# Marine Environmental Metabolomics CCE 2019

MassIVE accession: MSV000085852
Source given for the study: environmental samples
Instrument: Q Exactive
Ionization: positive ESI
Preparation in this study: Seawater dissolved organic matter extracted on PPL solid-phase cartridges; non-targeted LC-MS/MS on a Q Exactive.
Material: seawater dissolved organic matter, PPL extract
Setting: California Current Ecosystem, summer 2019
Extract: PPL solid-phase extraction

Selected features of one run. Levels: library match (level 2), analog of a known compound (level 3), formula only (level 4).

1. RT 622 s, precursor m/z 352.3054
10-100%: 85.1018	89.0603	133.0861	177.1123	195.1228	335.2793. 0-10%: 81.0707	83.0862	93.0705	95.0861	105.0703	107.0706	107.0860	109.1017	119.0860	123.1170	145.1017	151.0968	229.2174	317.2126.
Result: Likely formula C18H38O5 ([M+NH4]+, ion C18H42NO5+). Likely class: Organooxygen compounds.
Chance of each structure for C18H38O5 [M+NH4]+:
- 2-[2-[2-(2-decoxyethoxy)ethoxy]ethoxy]ethanol, CCCCCCCCCCOCCOCCOCCOCCO (0.37)
- 2-[2-[2-[2-(8-methylnonoxy)ethoxy]ethoxy]ethoxy]ethanol, CC(C)CCCCCCCOCCOCCOCCOCCO (0.05)
- none of these (0.58)
Peak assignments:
- 81.0707 C6H9+
- 83.0862 C6H11+
- 85.1018 C6H13+
- 93.0705 C7H9+
- 95.0861 C7H11+
- 107.0706 C4H11O3+
- 109.1017 C8H13+
- 119.0860 C9H11+
- 151.0968 C6H15O4+
- 195.1228 C8H19O5+
- 335.2793 C18H39O5+ (NH3 lost)

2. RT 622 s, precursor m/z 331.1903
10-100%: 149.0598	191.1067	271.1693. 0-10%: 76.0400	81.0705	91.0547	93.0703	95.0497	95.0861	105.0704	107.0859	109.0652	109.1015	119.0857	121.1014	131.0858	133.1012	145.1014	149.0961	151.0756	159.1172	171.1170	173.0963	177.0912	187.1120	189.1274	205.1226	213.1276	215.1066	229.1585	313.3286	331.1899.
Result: Ion formula C20H27O4+; adduct and structure open.
Peak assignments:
- 81.0705 C6H9+
- 93.0703 C7H9+
- 95.0861 C7H11+
- 105.0704 C8H9+
- 107.0859 C8H11+
- 109.0652 C7H9O+
- 109.1015 C8H13+
- 121.1014 C9H13+
- 149.0598 C9H9O2+
- 149.0961 C10H13O+
- 171.1170 C13H15+
- 173.0963 C12H13O+
- 177.0912 C11H13O2+
- 191.1067 C12H15O2+
- 205.1226 C13H17O2+
- 229.1585 C16H21O+
- 271.1693 C18H23O2+ (C2H4O2 lost)
- 331.1899 precursor

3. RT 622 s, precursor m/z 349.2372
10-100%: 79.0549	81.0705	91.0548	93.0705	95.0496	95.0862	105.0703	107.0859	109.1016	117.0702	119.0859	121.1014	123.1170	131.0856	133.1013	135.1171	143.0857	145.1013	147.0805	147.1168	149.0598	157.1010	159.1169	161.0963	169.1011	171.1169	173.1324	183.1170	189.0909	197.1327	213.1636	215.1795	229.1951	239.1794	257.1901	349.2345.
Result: Ion formula C21H33O4+; adduct and structure open.
Peak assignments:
- 79.0549 C6H7+
- 81.0705 C6H9+
- 91.0548 C7H7+
- 93.0705 C7H9+
- 95.0496 C6H7O+
- 95.0862 C7H11+
- 105.0703 C8H9+
- 107.0859 C8H11+
- 109.1016 C8H13+
- 117.0702 C9H9+
- 119.0859 C9H11+
- 121.1014 C9H13+
- 123.1170 C9H15+
- 131.0856 C10H11+
- 135.1171 C10H15+
- 143.0857 C11H11+
- 147.0805 C10H11O+
- 147.1168 C11H15+
- 149.0598 C9H9O2+
- 157.1010 C12H13+
- 161.0963 C11H13O+
- 169.1011 C13H13+
- 171.1169 C13H15+
- 173.1324 C13H17+
- 183.1170 C14H15+
- 189.0909 C12H13O2+
- 213.1636 C16H21+
- 215.1795 C16H23+
- 229.1951 C17H25+
- 239.1794 C18H23+
- 257.1901 C18H25O+ (C3H8O3 lost)
- 349.2345 precursor

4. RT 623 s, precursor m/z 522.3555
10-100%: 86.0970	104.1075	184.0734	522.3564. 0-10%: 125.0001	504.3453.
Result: Fragments are those of a lysophosphatidylcholine. Mass fits LPC 18:1, C26H52NO7P, as [M+H]+. Double-bond position and branching are not determined.
Peak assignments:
- 86.0970 C5H12N+
- 104.1075 C5H14NO+
- 125.0001 C2H6O4P+
- 184.0734 C5H15NO4P+
- 504.3453 C26H51NO6P+ (H2O lost)
- 522.3564 precursor

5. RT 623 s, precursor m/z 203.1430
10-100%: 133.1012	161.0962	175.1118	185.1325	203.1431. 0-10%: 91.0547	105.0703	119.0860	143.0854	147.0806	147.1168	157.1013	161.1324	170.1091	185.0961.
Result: Ion formula C14H19O+; adduct and structure open.
Peak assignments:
- 105.0703 C8H9+ (C6H10O lost)
- 119.0860 C9H11+ (C5H8O lost)
- 143.0854 C11H11+ (C3H8O lost)
- 147.0806 C10H11O+ (C4H8 lost)
- 147.1168 C11H15+ (C3H4O lost)
- 157.1013 C12H13+ (C2H6O lost)
- 161.0962 C11H13O+ (C3H6 lost)
- 161.1324 C12H17+ (C2H2O lost)
- 175.1118 C12H15O+ (C2H4 lost)
- 185.1325 C14H17+ (H2O lost)
- 203.1431 precursor

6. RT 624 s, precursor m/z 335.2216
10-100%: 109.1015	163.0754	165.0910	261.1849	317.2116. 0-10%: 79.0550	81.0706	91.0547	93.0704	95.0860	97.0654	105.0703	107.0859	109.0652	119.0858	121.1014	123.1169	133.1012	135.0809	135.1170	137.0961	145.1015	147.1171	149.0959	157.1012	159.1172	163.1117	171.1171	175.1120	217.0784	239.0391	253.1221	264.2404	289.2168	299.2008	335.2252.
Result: Ion formula C20H31O4+; adduct and structure open.
Peak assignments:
- 79.0550 C6H7+
- 81.0706 C6H9+
- 91.0547 C7H7+
- 93.0704 C7H9+
- 95.0860 C7H11+
- 97.0654 C6H9O+
- 105.0703 C8H9+
- 107.0859 C8H11+
- 109.0652 C7H9O+
- 109.1015 C8H13+
- 119.0858 C9H11+
- 121.1014 C9H13+
- 123.1169 C9H15+
- 135.0809 C9H11O+
- 135.1170 C10H15+
- 137.0961 C9H13O+
- 147.1171 C11H15+
- 149.0959 C10H13O+
- 157.1012 C12H13+
- 163.0754 C10H11O2+
- 163.1117 C11H15O+
- 165.0910 C10H13O2+
- 171.1171 C13H15+
- 175.1120 C12H15O+
- 261.1849 C17H25O2+ (C3H6O2 lost)
- 289.2168 C19H29O2+ (CH2O2 lost)
- 299.2008 C20H27O2+ (2 H2O lost)
- 317.2116 C20H29O3+ (H2O lost)
- 335.2252 precursor

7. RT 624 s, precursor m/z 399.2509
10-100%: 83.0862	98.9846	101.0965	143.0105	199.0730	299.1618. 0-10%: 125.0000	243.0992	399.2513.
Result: [M+H]+, C18H39O7P, CCCCOCCOP(=O)(OCCOCCCC)OCCOCCCC, Tri(butoxyethyl)phosphate [level 2] A positional isomer or stereoisomer could give the same spectrum. (Organic acids and derivatives > Organic phosphoric acids and derivatives).
Peak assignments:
- 83.0862 C6H11+
- 98.9846 H4O4P+
- 101.0965 C6H13O+ from *CCOCCCC
- 125.0000 C2H6O4P+
- 143.0105 C2H8O5P+
- 199.0730 C6H16O5P+
- 243.0992 C8H20O6P+
- 299.1618 C12H28O6P+ from *OP(=O)(OCCOCCCC)OCCOCCCC
- 399.2513 precursor

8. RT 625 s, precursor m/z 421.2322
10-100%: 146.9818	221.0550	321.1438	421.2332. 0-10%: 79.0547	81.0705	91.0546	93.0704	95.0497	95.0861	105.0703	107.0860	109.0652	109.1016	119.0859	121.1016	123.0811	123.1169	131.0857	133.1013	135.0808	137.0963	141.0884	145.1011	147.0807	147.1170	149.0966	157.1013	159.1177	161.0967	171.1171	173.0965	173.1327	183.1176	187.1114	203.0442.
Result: Likely formula C18H39O7P ([M+Na]+, ion C18H39NaO7P+). Likely class: Organic phosphoric acids and derivatives.
Chance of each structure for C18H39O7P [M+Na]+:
- Tri(butoxyethyl)phosphate, CCCCOCCOP(=O)(OCCOCCCC)OCCOCCCC (0.16)
- none of these (0.84)
Peak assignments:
- 81.0705 C6H9+
- 91.0546 C7H7+
- 93.0704 C7H9+
- 95.0497 C6H7O+
- 95.0861 C7H11+
- 105.0703 C8H9+
- 107.0860 C8H11+
- 109.0652 C7H9O+
- 109.1016 C8H13+
- 119.0859 C9H11+
- 121.1016 C9H13+
- 123.0811 C8H11O+
- 123.1169 C9H15+
- 131.0857 C10H11+
- 135.0808 C9H11O+
- 141.0884 C6H14NaO2+
- 146.9818 C2H5NaO4P+
- 147.0807 C10H11O+
- 147.1170 C11H15+
- 149.0966 C10H13O+
- 157.1013 C12H13+
- 171.1171 C13H15+
- 173.0965 C12H13O+
- 203.0442 C6H13NaO4P+
- 221.0550 C6H15NaO5P+
- 321.1438 C12H27NaO6P+
- 421.2332 precursor

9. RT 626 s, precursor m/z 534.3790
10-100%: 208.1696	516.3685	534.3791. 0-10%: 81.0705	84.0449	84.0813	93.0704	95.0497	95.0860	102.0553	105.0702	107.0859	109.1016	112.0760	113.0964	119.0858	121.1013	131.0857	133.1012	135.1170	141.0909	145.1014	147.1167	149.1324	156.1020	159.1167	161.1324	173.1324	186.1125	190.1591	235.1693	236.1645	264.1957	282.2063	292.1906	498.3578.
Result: Ion formula C31H52NO6+; adduct and structure open.
Peak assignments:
- 81.0705 C6H9+
- 84.0449 C4H6NO+
- 84.0813 C5H10N+
- 93.0704 C7H9+
- 95.0497 C6H7O+
- 95.0860 C7H11+
- 102.0553 C4H8NO2+
- 105.0702 C8H9+
- 107.0859 C8H11+
- 109.1016 C8H13+
- 112.0760 C6H10NO+
- 113.0964 C7H13O+
- 119.0858 C9H11+
- 121.1013 C9H13+
- 131.0857 C10H11+
- 135.1170 C10H15+
- 141.0909 C8H13O2+
- 147.1167 C11H15+
- 149.1324 C11H17+
- 156.1020 C8H14NO2+
- 161.1324 C12H17+
- 173.1324 C13H17+
- 186.1125 C9H16NO3+
- 190.1591 C13H20N+
- 208.1696 C13H22NO+
- 235.1693 C15H23O2+
- 236.1645 C14H22NO2+
- 264.1957 C16H26NO2+
- 282.2063 C16H28NO3+
- 498.3578 C31H48NO4+ (2 H2O lost)
- 516.3685 C31H50NO5+ (H2O lost)
- 534.3791 precursor

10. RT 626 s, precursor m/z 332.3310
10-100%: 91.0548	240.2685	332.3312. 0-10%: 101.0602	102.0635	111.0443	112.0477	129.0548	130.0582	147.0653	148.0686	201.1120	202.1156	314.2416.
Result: [M]+ of C23H42N: Benzyl-dimethyl-tetradecylammonium, CCCCCCCCCCCCCC[N+](C)(C)Cc1ccccc1, or an isomer much like it. Likely class: Benzene and substituted derivatives.
Chance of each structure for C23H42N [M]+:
- Benzyl-dimethyl-tetradecylammonium, CCCCCCCCCCCCCC[N+](C)(C)Cc1ccccc1 (0.96)
- none of these (0.04)
Peak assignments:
- 91.0548 C7H7+
- 240.2685 C16H34N+ (C7H8 lost)
- 332.3312 precursor

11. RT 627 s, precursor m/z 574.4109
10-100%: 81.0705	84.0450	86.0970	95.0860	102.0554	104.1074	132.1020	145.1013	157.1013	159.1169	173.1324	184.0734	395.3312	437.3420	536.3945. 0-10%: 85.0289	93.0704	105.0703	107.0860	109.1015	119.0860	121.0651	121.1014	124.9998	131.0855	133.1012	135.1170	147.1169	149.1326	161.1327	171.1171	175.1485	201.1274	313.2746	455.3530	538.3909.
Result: The ion is best explained as C34H56NO6+.
Peak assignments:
- 81.0705 C6H9+
- 84.0450 C4H6NO+
- 85.0289 C4H5O2+
- 86.0970 C5H12N+
- 93.0704 C7H9+
- 95.0860 C7H11+
- 102.0554 C4H8NO2+
- 104.1074 C5H14NO+
- 105.0703 C8H9+
- 107.0860 C8H11+
- 109.1015 C8H13+
- 119.0860 C9H11+
- 121.0651 C8H9O+
- 121.1014 C9H13+
- 131.0855 C10H11+
- 132.1020 C6H14NO2+
- 135.1170 C10H15+
- 147.1169 C11H15+
- 149.1326 C11H17+
- 157.1013 C12H13+
- 161.1327 C12H17+
- 171.1171 C13H15+
- 173.1324 C13H17+
- 175.1485 C13H19+
- 184.0734 C9H12O4+•
- 201.1274 C14H17O+
- 313.2746 C19H37O3+
- 395.3312 C28H43O+
- 437.3420 C30H45O2+
- 455.3530 C30H47O3+
- 536.3945 C31H54NO6+ (C3H2 lost)
- 538.3909 C34H52NO4+ (2 H2O lost)

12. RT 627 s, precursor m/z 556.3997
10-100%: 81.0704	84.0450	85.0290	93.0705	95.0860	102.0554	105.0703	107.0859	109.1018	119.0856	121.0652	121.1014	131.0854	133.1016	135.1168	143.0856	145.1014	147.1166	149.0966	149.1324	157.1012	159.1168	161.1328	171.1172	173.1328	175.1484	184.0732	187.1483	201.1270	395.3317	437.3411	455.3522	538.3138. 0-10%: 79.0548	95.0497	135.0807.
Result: Ion formula C34H54NO5+; adduct and structure open.
Peak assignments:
- 79.0548 C6H7+
- 81.0704 C6H9+
- 84.0450 C4H6NO+
- 85.0290 C4H5O2+
- 93.0705 C7H9+
- 95.0497 C6H7O+
- 95.0860 C7H11+
- 102.0554 C4H8NO2+
- 105.0703 C8H9+
- 107.0859 C8H11+
- 109.1018 C8H13+
- 119.0856 C9H11+
- 121.0652 C8H9O+
- 121.1014 C9H13+
- 131.0854 C10H11+
- 135.0807 C9H11O+
- 135.1168 C10H15+
- 143.0856 C11H11+
- 147.1166 C11H15+
- 149.0966 C10H13O+
- 149.1324 C11H17+
- 157.1012 C12H13+
- 161.1328 C12H17+
- 171.1172 C13H15+
- 173.1328 C13H17+
- 175.1484 C13H19+
- 184.0732 C9H12O4+•
- 187.1483 C14H19+
- 395.3317 C28H43O+
- 455.3522 C30H47O3+
